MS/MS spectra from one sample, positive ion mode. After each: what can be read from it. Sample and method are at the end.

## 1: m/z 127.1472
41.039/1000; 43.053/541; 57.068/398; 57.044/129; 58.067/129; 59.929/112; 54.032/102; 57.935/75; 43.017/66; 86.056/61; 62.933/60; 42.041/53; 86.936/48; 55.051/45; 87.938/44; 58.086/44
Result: The ion is C9H19+. Retention time: 516 s. Collision energy 30.
Fragment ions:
  43.053 C3H7+ (C6H12 lost)
  41.039 C3H5+ (C6H14 lost)

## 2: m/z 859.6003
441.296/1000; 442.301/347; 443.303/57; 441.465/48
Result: The ion is C52H84NaO8+. Likely class: Benzene and substituted derivatives. Retention time: 486 s. Collision energy 30.
Fragment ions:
  441.465 C29H61O2+
  441.296 C26H42NaO4+

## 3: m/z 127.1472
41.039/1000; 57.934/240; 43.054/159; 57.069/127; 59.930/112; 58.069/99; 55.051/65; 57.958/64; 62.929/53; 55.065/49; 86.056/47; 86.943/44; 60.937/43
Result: The ion is C9H19+. Retention time: 555 s. Collision energy 30.
Fragment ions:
  57.069 C4H9+ (C5H10 lost)
  43.054 C3H7+ (C6H12 lost)
  41.039 C3H5+ (C6H14 lost)

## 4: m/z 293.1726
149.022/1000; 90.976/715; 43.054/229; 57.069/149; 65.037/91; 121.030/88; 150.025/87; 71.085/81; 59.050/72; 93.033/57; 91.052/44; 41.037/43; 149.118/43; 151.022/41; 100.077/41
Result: C17H25O4+; most likely C17H24O4 as [M+H]+. No structure assigned. Retention time: 553 s. Collision energy 30.
Ranked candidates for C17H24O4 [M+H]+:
  2-nonoxycarbonylbenzoic acid, CCCCCCCCCOC(=O)c1ccccc1C(=O)O, p=0.07
  monoisononyl phthalate, CC(C)CCCCCCOC(=O)c1ccccc1C(=O)O, p=0.05
  none of these, p=0.88
Fragment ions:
  149.118 C7H17O3+
  149.022 C8H5O3+
  121.030 C7H5O2+
  93.033 C6H5O+
  71.085 C5H11+
  59.050 C3H7O+
  57.069 C4H9+
  43.054 C3H7+
  41.037 C3H5+

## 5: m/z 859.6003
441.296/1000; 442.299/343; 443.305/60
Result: The ion is C52H84NaO8+. Likely class: Benzene and substituted derivatives. Retention time: 519 s. Collision energy 30.

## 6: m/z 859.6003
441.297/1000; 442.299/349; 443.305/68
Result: The ion is C52H84NaO8+. Likely class: Benzene and substituted derivatives. Retention time: 552 s. Collision energy 30.

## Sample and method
Acquired on: Agilent 6530 QTOF
Study design: Male mice were fed a low-fat diet, a high-fat diet, or a high-fat diet followed by reversal to low-fat diet. Serum metabolomes and lipidomes were profiled to test whether obesity and weight loss cause reversible metabolic changes.
Sample: method: metabolomics, positive mode, reversed phase C18, Agilent 6530 QTOF; run type: pooled QC; material: Blood (serum); chromatography: Reversed phase; Agilent ZORBAX Eclipse Plus C18 (50 x 2.1mm,1.8um)
Dataset: A multi-omic census reveals obesity-associated microRNA miR-let-7 as novel instigator of adipose mitochondrial dysfunction and of intergenerational metabolic decline.
